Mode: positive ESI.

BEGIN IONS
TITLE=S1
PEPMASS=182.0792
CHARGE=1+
119.046 9
123.040 16
136.073 100
137.073 4
147.041 6
159.968 4
165.052 100 C9H9O3+ loss of NH3
166.053 6
182.079 80 precursor
END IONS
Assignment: Putatively Tyrosine (C9H11NO3, [M+H]+): NC(Cc1ccc(O)cc1)C(=O)O. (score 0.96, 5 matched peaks). Eluted at 0.4 min.

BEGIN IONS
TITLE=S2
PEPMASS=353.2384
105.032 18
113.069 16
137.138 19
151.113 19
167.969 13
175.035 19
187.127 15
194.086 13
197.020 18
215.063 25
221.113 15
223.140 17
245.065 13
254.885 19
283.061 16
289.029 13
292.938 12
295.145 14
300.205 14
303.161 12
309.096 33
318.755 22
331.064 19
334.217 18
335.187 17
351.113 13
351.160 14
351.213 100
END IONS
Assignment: No confident match or formula. Eluted at 3.4 min.

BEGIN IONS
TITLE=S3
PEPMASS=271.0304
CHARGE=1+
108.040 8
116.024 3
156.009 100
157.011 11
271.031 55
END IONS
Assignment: Level 2: sulfamethizole | C9H10N4O2S2 | [M+H]+ | Cc1nnc(NS(=O)(=O)c2ccc(N)cc2)s1 Stereochemistry is not determined. Eluted at 2.4 min.

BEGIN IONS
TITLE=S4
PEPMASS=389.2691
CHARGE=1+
86.095 7
133.101 7 C10H13+
137.094 7 C9H13O+
145.095 7
149.023 6 C8H5O3+
155.105 6 C9H15O2+
163.109 7
187.106 6
193.120 18 C12H17O2+ loss of C12H20O2
203.130 7
206.988 6
209.128 13
214.129 7
223.148 15
227.151 6
245.155 11 C16H21O2+ loss of C8H16O2
247.095 6 C14H15O4+ loss of C10H22
253.171 6
266.966 5
269.185 6
271.158 8
285.109 5
285.182 9 C19H25O2+ loss of C5H12O2
291.226 7
308.712 6
310.070 7
317.217 14
335.239 21
336.241 10
348.050 7
353.248 100 C24H33O2+ loss of 2 H2O
354.250 16
355.264 7
371.258 54 C24H35O3+ loss of H2O
372.260 15
389.268 53 precursor
END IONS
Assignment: Ion formula C24H37O4+; adduct and structure open. Confidence 0.99. Eluted at 3.5 min.
Ranked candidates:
- 0.12 3,12-Diketocholanic acid, CC(CCC(=O)O)C1CCC2C3CCC4CC(=O)CCC4(C)C3CC(=O)C12C as [M+H]+
- 0.03 3beta,7alpha,12alpha-Trihydroxychol-5-en-24-oic Acid, CC(CCC(=O)O)C1CCC2C3C(O)C=C4CC(O)CCC4(C)C3CC(O)C12C as [M+H-H2O]+
- 0.85 something else

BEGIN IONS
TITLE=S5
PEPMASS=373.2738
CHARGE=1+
123.079 6 C8H11O+
147.120 4
159.113 4
165.093 4
167.105 7 C10H15O2+
171.113 3
173.136 4
176.150 3
179.002 4
181.122 7 C11H17O2+ loss of C13H20O
193.121 6 C12H17O2+ loss of C12H20O
207.136 3
250.120 4
254.201 4
255.178 4
260.150 4
261.181 7 C17H25O2+ loss of C7H12O
271.049 3
297.112 3
305.692 4
313.214 5 C21H29O2+ loss of C3H8O
316.124 3
331.016 3
331.066 4
336.193 4
337.254 5 C24H33O+ loss of 2 H2O
341.144 4
349.005 4
353.082 4
355.215 4
355.263 100 C24H35O2+ loss of H2O
356.269 28
357.249 4
371.196 3
371.235 5
373.270 57 precursor
END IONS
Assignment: Ion formula C24H37O3+; adduct and structure open. Confidence 0.98. Eluted at 3.3 min.

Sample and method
Sample origin: Homo sapiens
Mass spectrometer: maXis
Clinical group: healthy
Material: feces
Dataset: DrugMetabolism
